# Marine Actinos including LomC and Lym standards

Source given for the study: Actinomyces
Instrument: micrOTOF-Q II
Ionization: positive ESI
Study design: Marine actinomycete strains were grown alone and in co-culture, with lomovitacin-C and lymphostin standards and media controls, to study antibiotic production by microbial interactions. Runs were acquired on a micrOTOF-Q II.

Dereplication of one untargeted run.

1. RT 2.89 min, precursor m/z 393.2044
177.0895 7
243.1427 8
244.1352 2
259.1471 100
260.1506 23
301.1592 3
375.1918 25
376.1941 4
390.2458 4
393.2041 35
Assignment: Ion C20H29N2O6+, likely [M+H]+ of C20H28N2O6; structure open. Confidence 0.93.
Assigned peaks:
393.2041 C20H29N2O6+ (precursor)
375.1918 C20H27N2O5+ loss of H2O
259.1471 C15H19N2O2+
177.0895 C11H13O2+
Ranked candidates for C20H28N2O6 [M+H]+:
Hunanamycin A, Cc1cc2c3c(c1C)C(C)(C)CCn3c(=O)c(=O)n2CC(O)C(O)C(O)CO 0.49
Cc1cc2nc(OCC(O)C(O)C(O)CO)c(=O)n3c2c(c1C)C(C)(C)CC3 0.17
none of these 0.34

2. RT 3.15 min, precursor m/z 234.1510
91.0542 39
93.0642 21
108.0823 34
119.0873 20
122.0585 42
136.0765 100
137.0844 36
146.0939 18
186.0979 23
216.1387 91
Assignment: The ion is C14H20NO2+. Confidence 0.92.
Assigned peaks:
216.1387 C14H18NO+ loss of H2O
136.0765 C8H10NO+ loss of C6H10O
122.0585 C7H8NO+
119.0873 C9H11+
108.0823 C7H10N+
91.0542 C7H7+

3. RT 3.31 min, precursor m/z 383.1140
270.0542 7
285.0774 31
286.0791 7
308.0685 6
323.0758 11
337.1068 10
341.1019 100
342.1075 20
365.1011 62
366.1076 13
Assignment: Ion C21H19O7+, likely [M+H]+ of C21H18O7; structure open. Confidence 0.94.
Assigned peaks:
365.1011 C21H17O6+ loss of H2O
341.1019 C19H17O6+ loss of C2H2O
337.1068 C20H17O5+ loss of CH2O2
285.0774 C16H13O5+ loss of C5H6O2

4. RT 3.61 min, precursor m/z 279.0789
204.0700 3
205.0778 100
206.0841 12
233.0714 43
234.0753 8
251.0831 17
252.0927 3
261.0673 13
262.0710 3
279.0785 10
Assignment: Ion C16H11N2O3+, likely [M+H]+ of C16H10N2O3; structure open. Confidence 0.98.
Assigned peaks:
279.0785 C16H11N2O3+ (precursor)
261.0673 C16H9N2O2+ loss of H2O
251.0831 C15H11N2O2+ loss of CO
233.0714 C15H9N2O+ loss of CH2O2
205.0778 C14H9N2+ loss of C2H2O3
Ranked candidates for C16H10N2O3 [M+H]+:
1-(furan-3-yl)-9H-pyrido[3,4-b]indole-3-carboxylic acid, O=C(O)c1cc2c([nH]c3ccccc32)c(-c2ccoc2)n1 0.17
Dehydroxymethylflazine, O=C(O)c1cc2c([nH]c3ccccc32)c(-c2ccco2)n1 0.15
none of these 0.68

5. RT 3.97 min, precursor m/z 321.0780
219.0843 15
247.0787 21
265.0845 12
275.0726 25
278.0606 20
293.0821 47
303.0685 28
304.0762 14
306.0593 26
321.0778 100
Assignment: The ion is C19H13O5+. This ion alone may not settle the call. Confidence 0.96.
Assigned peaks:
321.0778 C19H13O5+ (precursor)
303.0685 C19H11O4+ loss of H2O
293.0821 C18H13O4+ loss of CO
275.0726 C18H11O3+ loss of CH2O2
265.0845 C17H13O3+ loss of C2O2

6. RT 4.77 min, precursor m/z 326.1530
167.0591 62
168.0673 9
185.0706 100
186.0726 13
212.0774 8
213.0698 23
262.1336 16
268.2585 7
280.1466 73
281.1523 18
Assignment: Ion C18H20N3O3+, likely [M+H]+ of C18H19N3O3; structure open. Confidence 0.98.
Assigned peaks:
280.1466 C17H18N3O+ loss of CH2O2
262.1336 C17H16N3+ loss of CH2O2 + H2O
213.0698 C17H9+
185.0706 C11H9N2O+
168.0673 C8H10NO3+
167.0591 C11H7N2+
Ranked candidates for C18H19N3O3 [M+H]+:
CCC(C)C(NC(=O)c1cc2c(cn1)[nH]c1ccccc12)C(=O)O 0.12
CCC(C)C(NC(=O)c1nccc2c1[nH]c1ccccc12)C(=O)O (in silico) 0.09
CC(C)CC(NC(=O)c1cc2c(cn1)[nH]c1ccccc12)C(=O)O 0.05
none of these 0.74

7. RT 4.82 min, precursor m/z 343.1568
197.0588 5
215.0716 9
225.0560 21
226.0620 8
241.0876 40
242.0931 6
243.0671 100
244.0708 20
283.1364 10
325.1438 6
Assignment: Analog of Metamycin A (CC(=O)C1c2cc3cccc(O)c3c(O)c2C(=O)CC1(O)C(C)C); mass difference +14.0157, +CH2. 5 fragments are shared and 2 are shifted. So [M+H]+ of C20H22O5. Probably one more CH2 (methylated form or homolog); the site is not known. The link is tentative.
Assigned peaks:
325.1438 C20H21O4+ loss of H2O
283.1364 C18H19O3+ loss of C2H4O2
243.0671 C14H11O4+
241.0876 C15H13O3+
225.0560 C14H9O3+
215.0716 C13H11O3+

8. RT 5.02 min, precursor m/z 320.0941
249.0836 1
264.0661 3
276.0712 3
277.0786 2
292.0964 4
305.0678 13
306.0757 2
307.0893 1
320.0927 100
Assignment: The ion is C19H14NO4+. Confidence 0.99.
Assigned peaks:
320.0927 C19H14NO4+ (precursor)
306.0757 C18H12NO4+ loss of CH2
292.0964 C18H14NO3+ loss of CO
264.0661 C16H10NO3+ loss of C3H4O

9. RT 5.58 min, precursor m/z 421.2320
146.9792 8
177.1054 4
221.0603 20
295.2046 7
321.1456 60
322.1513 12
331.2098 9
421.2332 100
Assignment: Ion C18H39NaO7P+, likely [M+Na]+ of C18H39O7P; structure open. Class: Organic phosphoric acids and derivatives. Confidence 0.94.
Assigned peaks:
421.2332 C18H39NaO7P+ (precursor)
321.1456 C12H27NaO6P+
295.2046 C14H32O4P+
Ranked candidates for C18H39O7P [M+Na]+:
Tri(butoxyethyl)phosphate, CCCCOCCOP(=O)(OCCOCCCC)OCCOCCCC 0.16
none of these 0.84
